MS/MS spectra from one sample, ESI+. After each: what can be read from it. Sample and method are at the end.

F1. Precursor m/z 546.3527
546.3542 -> I=49 "C26H54NNaO7P+ (precursor)" | 488.2851 -> I=7 | 487.2804 -> I=49 "C23H45NaO7P+ (C3H9N lost)" | 443.2542 -> I=2 | 342.3100 -> I=1 | 341.3050 -> I=9 "C21H41O3+" | 146.9820 -> I=23 "C2H5NaO4P+" | 105.1110 -> I=3 | 104.1076 -> I=100 "C5H14NO+" | 95.0863 -> I=1 | 86.0971 -> I=19 "C5H12N+" | 83.0862 -> I=1 | 81.0707 -> I=1 | 71.0863 -> I=2 | 71.0738 -> I=2 | 60.0817 -> I=2 | 57.0707 -> I=2
-> The ion is C26H54NNaO7P+. RT 5.0 min.

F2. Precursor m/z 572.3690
572.3683 -> I=57 "C28H56NNaO7P+ (precursor)" | 514.2990 -> I=6 | 513.2949 -> I=35 "C25H47NaO7P+ (C3H9N lost)" | 490.4848 -> I=4 | 372.2285 -> I=4 | 371.2266 -> I=4 | 177.8130 -> I=4 | 146.9826 -> I=24 "C2H5NaO4P+" | 133.0863 -> I=5 | 104.1075 -> I=100 "C5H14NO+" | 95.0860 -> I=7 "C7H11+" | 91.9340 -> I=9 | 91.9280 -> I=12 | 89.0603 -> I=14 | 88.1124 -> I=15 "C5H14N+" | 86.0971 -> I=24 "C5H12N+" | 81.0703 -> I=4 | 71.0583 -> I=3 | 59.0613 -> I=36
-> C28H56NNaO7P+; most likely C28H56NO7P as [M+Na]+. No structure assigned. Class: Glycerophospholipids. RT 5.0 min.

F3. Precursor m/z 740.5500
740.5484 -> I=13 "C38H78NO12+ (precursor)" | 723.5217 -> I=4 | 691.3481 -> I=3 | 595.9232 -> I=2 | 353.6969 -> I=2 | 310.2827 -> I=11 | 309.3149 -> I=3 | 309.2792 -> I=100 "C20H37O2+" | 309.2504 -> I=2 | 258.8443 -> I=2 | 201.8754 -> I=2 | 177.1129 -> I=3 | 133.0863 -> I=8 "C6H13O3+" | 117.0421 -> I=2 | 104.1074 -> I=9 | 102.1282 -> I=11 | 97.1017 -> I=3 | 95.9909 -> I=2 | 91.9329 -> I=14 | 89.0603 -> I=19 "C4H9O2+" | 88.1128 -> I=16 | 87.0448 -> I=3 | 83.0862 -> I=4 "C6H11+" | 81.0707 -> I=3 | 74.0970 -> I=2 | 69.0705 -> I=2 | 59.0612 -> I=23 | 55.0550 -> I=3
-> C38H78NO12+; most likely C38H74O12 as [M+NH4]+. No structure assigned. Class: Fatty Acyls. RT 5.1 min.
Possible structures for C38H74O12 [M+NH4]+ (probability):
- CCCCCCCCC=CCCCCCCCC(=O)OCCOCCOCCOCCOCCOCCOCCOCCOCCOCCO (in silico), p=0.20
- none of these, p=0.80

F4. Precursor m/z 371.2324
371.2328 -> I=33 "C19H37ClNaO3+ (precursor)" | 336.2592 -> I=16 | 335.2561 -> I=100 "C19H36NaO3+ (HCl lost)" | 321.2408 -> I=4 | 313.2737 -> I=2 | 311.2949 -> I=3 | 185.1177 -> I=3 | 147.0653 -> I=9 | 129.0550 -> I=11 | 111.0444 -> I=11 | 101.0603 -> I=11 "C5H9O2+" | 95.0859 -> I=3 | 91.9316 -> I=4 | 85.1017 -> I=3 | 83.0861 -> I=3 | 83.0496 -> I=3 | 81.0704 -> I=3 | 71.0863 -> I=7 "C5H11+" | 69.0705 -> I=3 | 59.0611 -> I=2 | 57.0707 -> I=5 "C4H9+"
-> C19H37ClNaO3+; most likely C19H37ClO3 as [M+Na]+. No structure assigned. RT 5.2 min.
Possible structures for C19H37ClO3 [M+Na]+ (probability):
- methyl 9-chloro-10-hydroxyoctadecanoate, CCCCCCCCC(O)C(Cl)CCCCCCCC(=O)OC, p=0.11
- methyl 10-chloro-9-hydroxyoctadecanoate, CCCCCCCCC(Cl)C(O)CCCCCCCC(=O)OC, p=0.09
- (3-chloro-2-hydroxypropyl) hexadecanoate, CCCCCCCCCCCCCCCC(=O)OCC(O)CCl, p=0.08
- methyl 11-chloro-12-hydroxyoctadecanoate, CCCCCCC(O)C(Cl)CCCCCCCCCC(=O)OC, p=0.06
- methyl 12-chloro-11-hydroxyoctadecanoate, CCCCCCC(Cl)C(O)CCCCCCCCCC(=O)OC, p=0.05
- none of these, p=0.61

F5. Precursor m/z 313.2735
313.2742 -> I=100 "C19H37O3+ (precursor)" | 299.2575 -> I=2 | 271.2275 -> I=1 | 263.2386 -> I=1 | 257.2469 -> I=5 "C16H33O2+ (C3H4O lost)" | 137.1328 -> I=2 "C10H17+ (C9H20O3 lost)" | 133.1017 -> I=1 | 123.1171 -> I=7 "C9H15+ (C10H22O3 lost)" | 121.1016 -> I=1 | 109.1016 -> I=11 "C8H13+" | 103.0758 -> I=6 "C5H11O2+" | 97.1018 -> I=8 "C7H13+" | 96.0896 -> I=1 | 95.0862 -> I=26 "C7H11+" | 91.9295 -> I=6 | 91.0548 -> I=2 | 89.0601 -> I=4 | 85.1019 -> I=24 "C6H13+" | 85.0652 -> I=1 | 83.0863 -> I=15 "C6H11+" | 81.0706 -> I=18 "C6H9+" | 71.0863 -> I=32 "C5H11+" | 69.0707 -> I=16 "C5H9+" | 67.0552 -> I=10 "C5H7+" | 58.0739 -> I=1 | 57.0708 -> I=39 "C4H9+" | 57.0345 -> I=9 "C3H5O+" | 55.0551 -> I=4 "C4H7+"
-> The ion is C19H37O3+. Class: Glycerolipids. RT 5.2 min.

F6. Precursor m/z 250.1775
250.1780 -> I=100 "C13H25NNaO2+ (precursor)" | 210.1858 -> I=1 | 206.1156 -> I=1 "C10H17NNaO2+ (C3H8 lost)" | 167.9639 -> I=1 | 149.9525 -> I=1 | 149.0235 -> I=9 | 133.1418 -> I=3 | 132.9054 -> I=4 | 132.1386 -> I=26 "C7H18NO+ (C6H7NaO lost)" | 123.9744 -> I=1 | 119.1264 -> I=1 | 118.1231 -> I=12 "C6H16NO+ (C7H9NaO lost)" | 118.0864 -> I=1 | 105.9633 -> I=2 | 95.0860 -> I=1 | 91.9292 -> I=1 | 86.0971 -> I=4 "C5H12N+ (C8H13NaO2 lost)" | 81.0190 -> I=1 | 72.0812 -> I=1 | 67.0549 -> I=1
-> The ion is C13H25NNaO2+. Another ion of the same compound would help confirm this. RT 5.2 min.

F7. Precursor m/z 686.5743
669.3339 -> I=15 | 652.5366 -> I=13 "C42H70NO4+ (CH6O lost)" | 651.5371 -> I=40 "C43H71O4+ (H2O + NH3 lost)" | 631.2349 -> I=16 | 551.5051 -> I=13 "C35H67O4+ (C8H9NO lost)" | 501.2489 -> I=22 | 445.1870 -> I=43 | 413.3077 -> I=100 "C27H41O3+" | 412.3111 -> I=12 | 335.1860 -> I=13 "C19H27O5+" | 331.0861 -> I=20 | 313.2735 -> I=24 "C19H37O3+" | 279.1230 -> I=84 "C15H19O5+" | 219.1745 -> I=27 "C15H23O+" | 198.9925 -> I=21 | 195.0420 -> I=13 | 163.1120 -> I=16 "C11H15O+" | 157.0667 -> I=50 "C11H9O+" | 149.0598 -> I=16 "C9H9O2+" | 107.0496 -> I=26 "C7H7O+" | 101.0410 -> I=78 | 95.0861 -> I=19 "C7H11+" | 91.0582 -> I=18 | 85.1018 -> I=13 "C6H13+" | 83.0499 -> I=29 "C5H7O+" | 81.0706 -> I=15 "C6H9+" | 71.0863 -> I=17 "C5H11+" | 57.0708 -> I=21 "C4H9+"
-> Fragments are those of a diacylglycerol. Mass fits DG 16:0_24:6, C43H72O5, as [M+NH4]+. RT 5.3 min.

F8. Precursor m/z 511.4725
470.3338 -> I=7 | 469.3303 -> I=11 | 329.2691 -> I=9 "C19H37O4+ (C13H26 lost)" | 327.2007 -> I=7 | 311.2580 -> I=35 "C19H35O3+" | 184.0736 -> I=12 | 147.0655 -> I=37 "C6H11O4+" | 133.0864 -> I=8 | 129.0550 -> I=48 "C6H9O3+" | 127.1482 -> I=7 "C9H19+" | 113.1329 -> I=9 "C8H17+" | 111.0446 -> I=35 "C6H7O2+" | 104.1074 -> I=12 | 101.0604 -> I=40 "C5H9O2+" | 99.1174 -> I=9 "C7H15+" | 97.1018 -> I=6 "C7H13+" | 91.9312 -> I=8 | 89.0605 -> I=14 | 88.1126 -> I=3 | 85.1019 -> I=67 "C6H13+" | 83.0861 -> I=3 | 83.0498 -> I=9 "C5H7O+" | 73.0292 -> I=3 | 71.0863 -> I=100 "C5H11+" | 69.0705 -> I=6 "C5H9+" | 59.0611 -> I=9 | 57.0708 -> I=78 "C4H9+" | 55.0550 -> I=7 "C4H7+"
-> The ion is C32H63O4+. RT 5.3 min.

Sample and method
Source: Homo sapiens
Mass spectrometer: Q-Exactive
Study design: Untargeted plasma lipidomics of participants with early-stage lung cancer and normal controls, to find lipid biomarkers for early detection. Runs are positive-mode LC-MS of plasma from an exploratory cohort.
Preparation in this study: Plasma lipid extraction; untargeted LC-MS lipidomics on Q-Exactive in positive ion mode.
Material: plasma
Method: positive mode LC-MS, Q-Exactive
Clinical group: normal control
Data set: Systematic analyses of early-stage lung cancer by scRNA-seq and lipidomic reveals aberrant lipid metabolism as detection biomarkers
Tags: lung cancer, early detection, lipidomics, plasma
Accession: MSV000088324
